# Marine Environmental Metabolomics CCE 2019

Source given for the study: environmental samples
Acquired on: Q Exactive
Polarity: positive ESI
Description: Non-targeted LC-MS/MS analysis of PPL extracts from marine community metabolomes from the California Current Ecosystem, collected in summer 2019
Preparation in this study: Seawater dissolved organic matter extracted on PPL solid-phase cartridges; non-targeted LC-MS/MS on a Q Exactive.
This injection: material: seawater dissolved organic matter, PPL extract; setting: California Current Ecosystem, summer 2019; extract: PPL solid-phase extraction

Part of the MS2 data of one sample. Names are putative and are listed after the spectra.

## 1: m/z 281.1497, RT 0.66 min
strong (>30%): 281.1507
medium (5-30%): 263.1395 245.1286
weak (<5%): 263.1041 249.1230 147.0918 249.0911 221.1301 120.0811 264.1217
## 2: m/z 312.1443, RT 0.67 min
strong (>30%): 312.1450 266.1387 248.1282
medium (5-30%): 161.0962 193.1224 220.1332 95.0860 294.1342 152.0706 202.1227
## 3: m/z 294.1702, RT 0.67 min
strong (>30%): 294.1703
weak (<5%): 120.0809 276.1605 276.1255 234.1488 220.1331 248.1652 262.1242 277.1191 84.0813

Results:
1 (281.1497): Ion formula C14H21N2O4+; adduct and structure open. Estimated probability 0.99.
Peak assignments: 120.0811 = C8H10N+; 147.0918 = C9H11N2+; 221.1301 = C12H17N2O2+ (C2H4O2 lost); 245.1286 = C14H17N2O2+ (2 H2O lost); 263.1395 = C14H19N2O3+ (H2O lost); 281.1507 = C14H21N2O4+ precursor
2 (312.1443): Ion C15H22NO6+, likely [M+H]+ of C15H21NO6; structure open. Class: Carboxylic acids and derivatives. Estimated probability 0.97.
Chance of each structure for C15H21NO6 [M+H]+: Domoic acid, CC(=CC=CC(C)C(=O)O)C1CNC(C(=O)O)C1CC(=O)O 0.28; not listed 0.72
Peak assignments: 95.0860 = C7H11+; 152.0706 = C8H10NO2+; 161.0962 = C11H13O+; 193.1224 = C12H17O2+; 202.1227 = C13H16NO+; 220.1332 = C13H18NO2+ (C2H4O4 lost); 248.1282 = C14H18NO3+ (CH2O2 + H2O lost); 266.1387 = C14H20NO4+ (CH2O2 lost); 294.1342 = C15H20NO5+ (H2O lost); 312.1450 = C15H22NO6+ precursor
3 (294.1702): Ion formula C16H24NO4+; adduct and structure open. Estimated probability 1.00.
Peak assignments: 84.0813 = C5H10N+; 120.0809 = C8H10N+; 220.1331 = C13H18NO2+ (C3H6O2 lost); 234.1488 = C14H20NO2+ (C2H4O2 lost); 248.1652 = C15H22NO2+ (CH2O2 lost); 276.1605 = C16H22NO3+ (H2O lost); 294.1703 = C16H24NO4+ precursor
